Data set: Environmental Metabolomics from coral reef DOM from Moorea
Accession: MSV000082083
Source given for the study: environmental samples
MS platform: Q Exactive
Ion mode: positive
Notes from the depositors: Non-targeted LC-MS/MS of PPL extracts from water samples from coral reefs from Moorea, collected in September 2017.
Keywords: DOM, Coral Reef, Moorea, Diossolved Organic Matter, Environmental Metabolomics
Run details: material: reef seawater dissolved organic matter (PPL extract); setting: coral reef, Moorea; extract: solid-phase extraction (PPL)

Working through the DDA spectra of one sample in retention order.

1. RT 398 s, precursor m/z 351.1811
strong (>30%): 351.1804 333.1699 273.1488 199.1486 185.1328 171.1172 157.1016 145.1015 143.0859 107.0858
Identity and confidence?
Likely formula C19H26O6 ([M+H]+, ion C19H27O6+).
Fragment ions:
- 351.1804 precursor
- 333.1699 C19H25O5+ (H2O lost)
- 273.1488 C17H21O3+ (C2H6O3 lost)
- 199.1486 C15H19+ (C4H8O6 lost)
- 185.1328 C14H17+ (C5H10O6 lost)
- 171.1172 C13H15+ (C6H12O6 lost)
- 157.1016 C12H13+ (C7H14O6 lost)
- 145.1015 C11H13+
- 143.0859 C11H11+
- 107.0858 C8H11+

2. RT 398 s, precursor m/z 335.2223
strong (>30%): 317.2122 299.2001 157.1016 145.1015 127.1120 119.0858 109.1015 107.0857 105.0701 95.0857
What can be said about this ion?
The ion is C20H31O4+.
Fragment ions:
- 317.2122 C20H29O3+ (H2O lost)
- 299.2001 C20H27O2+ (2 H2O lost)
- 157.1016 C12H13+ (C8H18O4 lost)
- 145.1015 C11H13+ (C9H18O4 lost)
- 127.1120 C8H15O+
- 119.0858 C9H11+
- 109.1015 C8H13+
- 107.0857 C8H11+
- 105.0701 C8H9+
- 95.0857 C7H11+

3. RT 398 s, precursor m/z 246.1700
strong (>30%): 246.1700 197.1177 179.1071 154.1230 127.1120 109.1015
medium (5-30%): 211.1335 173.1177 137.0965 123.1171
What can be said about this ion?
The ion is C12H24NO4+. Likely class: Keto acids and derivatives.
Fragment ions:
- 246.1700 precursor
- 211.1335 C12H19O3+ (H2O + NH3 lost)
- 197.1177 C11H17O3+ (CH7NO lost)
- 179.1071 C11H15O2+ (CH9NO2 lost)
- 173.1177 C9H17O3+ (C3H7NO lost)
- 154.1230 C9H16NO+ (C3H8O3 lost)
- 137.0965 C9H13O+ (C3H11NO3 lost)
- 127.1120 C8H15O+ (C4H9NO3 lost)
- 123.1171 C9H15+ (C3H9NO4 lost)
- 109.1015 C8H13+ (C4H11NO4 lost)

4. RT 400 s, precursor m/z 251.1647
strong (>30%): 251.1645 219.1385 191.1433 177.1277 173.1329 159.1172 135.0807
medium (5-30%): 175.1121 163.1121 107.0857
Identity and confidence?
Likely formula C15H22O3 ([M+H]+, ion C15H23O3+).
Fragment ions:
- 251.1645 precursor
- 219.1385 C14H19O2+ (CH4O lost)
- 191.1433 C13H19O+ (C2H4O2 lost)
- 177.1277 C12H17O+ (C3H6O2 lost)
- 175.1121 C12H15O+ (C3H8O2 lost)
- 173.1329 C13H17+ (C2H6O3 lost)
- 163.1121 C11H15O+ (C4H8O2 lost)
- 159.1172 C12H15+ (C3H8O3 lost)
- 135.0807 C9H11O+ (C6H12O2 lost)
- 107.0857 C8H11+ (C7H12O3 lost)

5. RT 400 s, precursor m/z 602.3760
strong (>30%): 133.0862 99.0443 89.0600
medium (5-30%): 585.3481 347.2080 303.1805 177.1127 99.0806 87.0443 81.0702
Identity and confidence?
Likely formula C27H52O13 ([M+NH4]+, ion C27H56NO13+).
Fragment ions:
- 585.3481 C27H53O13+ (NH3 lost)
- 303.1805 C15H27O6+
- 177.1127 C8H17O4+
- 133.0862 C6H13O3+
- 99.0806 C6H11O+
- 99.0443 C5H7O2+
- 89.0600 C4H9O2+
- 87.0443 C4H7O2+
- 81.0702 C6H9+

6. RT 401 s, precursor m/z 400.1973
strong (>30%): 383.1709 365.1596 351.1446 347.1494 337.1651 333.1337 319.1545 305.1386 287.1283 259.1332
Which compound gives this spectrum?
Likely formula C19H26O8 ([M+NH4]+, ion C19H30NO8+).
Fragment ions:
- 383.1709 C19H27O8+ (NH3 lost)
- 365.1596 C19H25O7+ (H2O + NH3 lost)
- 351.1446 C18H23O7+ (CH7NO lost)
- 347.1494 C19H23O6+ (2 H2O + NH3 lost)
- 337.1651 C18H25O6+ (CH5NO2 lost)
- 333.1337 C18H21O6+ (CH9NO2 lost)
- 319.1545 C18H23O5+ (CH7NO3 lost)
- 305.1386 C17H21O5+ (C2H9NO3 lost)
- 287.1283 C17H19O4+ (C2H11NO4 lost)
- 259.1332 C16H19O3+ (C3H11NO5 lost)

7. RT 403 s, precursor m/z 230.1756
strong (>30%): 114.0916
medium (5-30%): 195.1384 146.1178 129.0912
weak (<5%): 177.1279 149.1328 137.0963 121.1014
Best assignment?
The ion is C12H24NO3+.
Fragment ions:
- 195.1384 C12H19O2+ (H2O + NH3 lost)
- 177.1279 C12H17O+ (2 H2O + NH3 lost)
- 146.1178 C7H16NO2+ (C5H8O lost)
- 137.0963 C9H13O+ (C3H11NO2 lost)
- 129.0912 C7H13O2+ (C5H11NO lost)
- 114.0916 C6H12NO+ (C6H12O2 lost)
Structure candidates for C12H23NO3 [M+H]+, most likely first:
- 6-(hexanoylamino)hexanoic acid, CCCCCC(=O)NCCCCCC(=O)O: 11%
- none of these: 89%

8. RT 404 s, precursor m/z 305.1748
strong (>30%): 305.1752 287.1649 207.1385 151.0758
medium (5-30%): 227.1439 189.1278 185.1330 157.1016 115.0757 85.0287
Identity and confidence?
The ion is C18H25O4+.
Fragment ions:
- 305.1752 precursor
- 287.1649 C18H23O3+ (H2O lost)
- 227.1439 C16H19O+ (C2H6O3 lost)
- 207.1385 C13H19O2+ (C5H6O2 lost)
- 189.1278 C13H17O+ (C5H8O3 lost)
- 185.1330 C14H17+ (C4H8O4 lost)
- 157.1016 C12H13+ (C6H12O4 lost)
- 151.0758 C9H11O2+ (C9H14O2 lost)
- 115.0757 C6H11O2+ (C12H14O2 lost)
- 85.0287 C4H5O2+

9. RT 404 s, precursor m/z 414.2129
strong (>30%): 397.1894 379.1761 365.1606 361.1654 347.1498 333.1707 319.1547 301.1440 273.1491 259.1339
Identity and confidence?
Likely formula C20H28O8 ([M+NH4]+, ion C20H32NO8+).
Fragment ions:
- 379.1761 C20H27O7+ (H2O + NH3 lost)
- 365.1606 C19H25O7+ (CH7NO lost)
- 361.1654 C20H25O6+ (2 H2O + NH3 lost)
- 347.1498 C19H23O6+ (CH9NO2 lost)
- 333.1707 C19H25O5+ (CH7NO3 lost)
- 319.1547 C18H23O5+ (C2H9NO3 lost)
- 301.1440 C18H21O4+ (C2H11NO4 lost)
- 273.1491 C17H21O3+ (C3H11NO5 lost)

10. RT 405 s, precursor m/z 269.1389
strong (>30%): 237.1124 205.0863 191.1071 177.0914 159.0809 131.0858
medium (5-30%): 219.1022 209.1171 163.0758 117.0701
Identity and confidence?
Likely formula C14H20O5 ([M+H]+, ion C14H21O5+).
Fragment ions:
- 237.1124 C13H17O4+ (CH4O lost)
- 219.1022 C13H15O3+ (CH6O2 lost)
- 209.1171 C12H17O3+ (C2H4O2 lost)
- 205.0863 C12H13O3+ (C2H8O2 lost)
- 191.1071 C12H15O2+ (C2H6O3 lost)
- 177.0914 C11H13O2+ (C3H8O3 lost)
- 163.0758 C10H11O2+ (C4H10O3 lost)
- 159.0809 C11H11O+ (C3H10O4 lost)
- 131.0858 C10H11+ (C4H10O5 lost)
- 117.0701 C9H9+ (C5H12O5 lost)

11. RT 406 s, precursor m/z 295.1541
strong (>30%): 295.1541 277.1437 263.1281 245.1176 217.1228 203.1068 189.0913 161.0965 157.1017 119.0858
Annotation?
The ion is C16H23O5+.
Fragment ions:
- 295.1541 precursor
- 277.1437 C16H21O4+ (H2O lost)
- 263.1281 C15H19O4+ (CH4O lost)
- 245.1176 C15H17O3+ (CH6O2 lost)
- 217.1228 C14H17O2+ (C2H6O3 lost)
- 203.1068 C13H15O2+ (C3H8O3 lost)
- 189.0913 C12H13O2+ (C4H10O3 lost)
- 161.0965 C11H13O+ (C5H10O4 lost)
- 157.1017 C12H13+ (C4H10O5 lost)
- 119.0858 C9H11+ (C7H12O5 lost)

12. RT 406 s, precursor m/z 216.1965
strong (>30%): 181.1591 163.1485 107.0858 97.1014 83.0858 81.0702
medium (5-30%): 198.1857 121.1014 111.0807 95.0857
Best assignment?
The ion is C12H26NO2+.
Fragment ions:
- 198.1857 C12H24NO+ (H2O lost)
- 181.1591 C12H21O+ (H2O + NH3 lost)
- 163.1485 C12H19+ (2 H2O + NH3 lost)
- 121.1014 C9H13+ (C3H13NO2 lost)
- 111.0807 C7H11O+ (C5H15NO lost)
- 107.0858 C8H11+ (C4H15NO2 lost)
- 97.1014 C7H13+ (C5H13NO2 lost)
- 95.0857 C7H11+ (C5H15NO2 lost)
- 83.0858 C6H11+ (C6H15NO2 lost)
- 81.0702 C6H9+ (C6H17NO2 lost)

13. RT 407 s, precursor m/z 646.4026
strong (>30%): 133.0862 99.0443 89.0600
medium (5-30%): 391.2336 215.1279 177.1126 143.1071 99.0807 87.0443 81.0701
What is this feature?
Likely formula C29H56O14 ([M+NH4]+, ion C29H60NO14+). Likely class: Carboxylic acids and derivatives.
Fragment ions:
- 215.1279 C11H19O4+
- 177.1126 C8H17O4+
- 143.1071 C8H15O2+
- 133.0862 C6H13O3+
- 99.0807 C6H11O+
- 99.0443 C5H7O2+
- 89.0600 C4H9O2+
- 87.0443 C4H7O2+
- 81.0701 C6H9+
Structure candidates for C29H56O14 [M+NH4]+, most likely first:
- C#CCOCCOCCOCCOCCOCCOCCOCCOCCOCCOCCOCCOCCOCCO: 21%
- none of these: 79%

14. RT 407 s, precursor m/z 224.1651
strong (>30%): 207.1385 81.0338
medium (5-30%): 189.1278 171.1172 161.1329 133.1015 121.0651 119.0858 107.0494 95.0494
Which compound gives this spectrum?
The ion is C13H22NO2+.
Fragment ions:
- 207.1385 C13H19O2+ (NH3 lost)
- 189.1278 C13H17O+ (H2O + NH3 lost)
- 171.1172 C13H15+ (2 H2O + NH3 lost)
- 161.1329 C12H17+ (CH5NO2 lost)
- 133.1015 C10H13+ (C3H9NO2 lost)
- 121.0651 C8H9O+ (C5H13NO lost)
- 119.0858 C9H11+ (C4H11NO2 lost)
- 107.0494 C7H7O+ (C6H15NO lost)
- 95.0494 C6H7O+ (C7H15NO lost)
- 81.0338 C5H5O+ (C8H17NO lost)

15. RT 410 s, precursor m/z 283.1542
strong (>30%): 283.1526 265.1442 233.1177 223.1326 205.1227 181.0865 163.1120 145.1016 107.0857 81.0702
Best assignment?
Not annotated.

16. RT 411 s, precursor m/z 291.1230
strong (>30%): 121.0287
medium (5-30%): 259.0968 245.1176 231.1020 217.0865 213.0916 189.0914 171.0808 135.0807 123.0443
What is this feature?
The ion is C16H19O5+.
Fragment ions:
- 259.0968 C15H15O4+ (CH4O lost)
- 245.1176 C15H17O3+ (CH2O2 lost)
- 231.1020 C14H15O3+ (C2H4O2 lost)
- 217.0865 C13H13O3+ (C3H6O2 lost)
- 213.0916 C14H13O2+ (C2H6O3 lost)
- 189.0914 C12H13O2+ (C4H6O3 lost)
- 171.0808 C12H11O+ (C4H8O4 lost)
- 135.0807 C9H11O+ (C7H8O4 lost)
- 123.0443 C7H7O2+ (C9H12O3 lost)
- 121.0287 C7H5O2+ (C9H14O3 lost)

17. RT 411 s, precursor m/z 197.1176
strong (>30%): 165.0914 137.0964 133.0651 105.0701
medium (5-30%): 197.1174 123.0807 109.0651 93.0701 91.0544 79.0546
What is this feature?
The ion is C11H17O3+.
Fragment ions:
- 197.1174 precursor
- 165.0914 C10H13O2+ (CH4O lost)
- 137.0964 C9H13O+ (C2H4O2 lost)
- 133.0651 C9H9O+ (C2H8O2 lost)
- 123.0807 C8H11O+ (C3H6O2 lost)
- 109.0651 C7H9O+ (C4H8O2 lost)
- 105.0701 C8H9+ (C3H8O3 lost)
- 93.0701 C7H9+ (C4H8O3 lost)
- 91.0544 C7H7+ (C4H10O3 lost)
- 79.0546 C6H7+ (C5H10O3 lost)

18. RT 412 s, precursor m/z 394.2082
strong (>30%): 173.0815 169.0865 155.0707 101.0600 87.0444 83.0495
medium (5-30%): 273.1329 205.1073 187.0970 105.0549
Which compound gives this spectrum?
Likely formula C17H28O9 ([M+NH4]+, ion C17H32NO9+). Likely class: Carboxylic acids and derivatives.
Fragment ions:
- 273.1329 C13H21O6+ (C4H11NO3 lost)
- 205.1073 C9H17O5+ (C8H15NO4 lost)
- 187.0970 C9H15O4+
- 173.0815 C8H13O4+
- 169.0865 C9H13O3+
- 155.0707 C8H11O3+
- 105.0549 C4H9O3+
- 101.0600 C5H9O2+
- 87.0444 C4H7O2+
- 83.0495 C5H7O+
Structure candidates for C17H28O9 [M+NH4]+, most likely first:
- CCC(O)CC(=O)OC(C)CC(=O)OC(C)CC(=O)OC(C)CC(=O)O (in silico): 9%
- COC(=O)CC(C)OC(=O)CC(C)OC(=O)CC(C)OC(=O)CC(C)O (in silico): 3%
- none of these: 88%

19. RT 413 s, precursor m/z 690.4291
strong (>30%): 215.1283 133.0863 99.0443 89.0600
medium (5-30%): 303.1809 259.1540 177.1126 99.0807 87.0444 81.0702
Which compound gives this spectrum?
Likely formula C31H60O15 ([M+NH4]+, ion C31H64NO15+). Likely class: Organooxygen compounds.
Fragment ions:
- 303.1809 C15H27O6+
- 259.1540 C13H23O5+
- 215.1283 C11H19O4+
- 177.1126 C8H17O4+
- 133.0863 C6H13O3+
- 99.0807 C6H11O+
- 99.0443 C5H7O2+
- 89.0600 C4H9O2+
- 87.0444 C4H7O2+
- 81.0702 C6H9+
Structure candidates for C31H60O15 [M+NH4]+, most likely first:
- C#CCOCCOCCOCCOCCOCCOCCOCCOCCOCCOCCOCCOCCOCCOCCO: 19%
- C=CC(=O)OCCOCCOCCOCCOCCOCCOCCOCCOCCOCCOCCOCCOCCOCC: 6%
- none of these: 75%

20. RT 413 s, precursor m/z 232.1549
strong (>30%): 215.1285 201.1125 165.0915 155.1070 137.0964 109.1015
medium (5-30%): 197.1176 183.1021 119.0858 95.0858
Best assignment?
The ion is C11H22NO4+.
Fragment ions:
- 215.1285 C11H19O4+ (NH3 lost)
- 201.1125 C10H17O4+ (CH5N lost)
- 197.1176 C11H17O3+ (H2O + NH3 lost)
- 183.1021 C10H15O3+ (CH7NO lost)
- 165.0915 C10H13O2+ (CH9NO2 lost)
- 155.1070 C9H15O2+ (C2H7NO2 lost)
- 137.0964 C9H13O+ (C2H9NO3 lost)
- 119.0858 C9H11+ (C2H11NO4 lost)
- 109.1015 C8H13+ (C3H9NO4 lost)
- 95.0858 C7H11+ (C4H11NO4 lost)
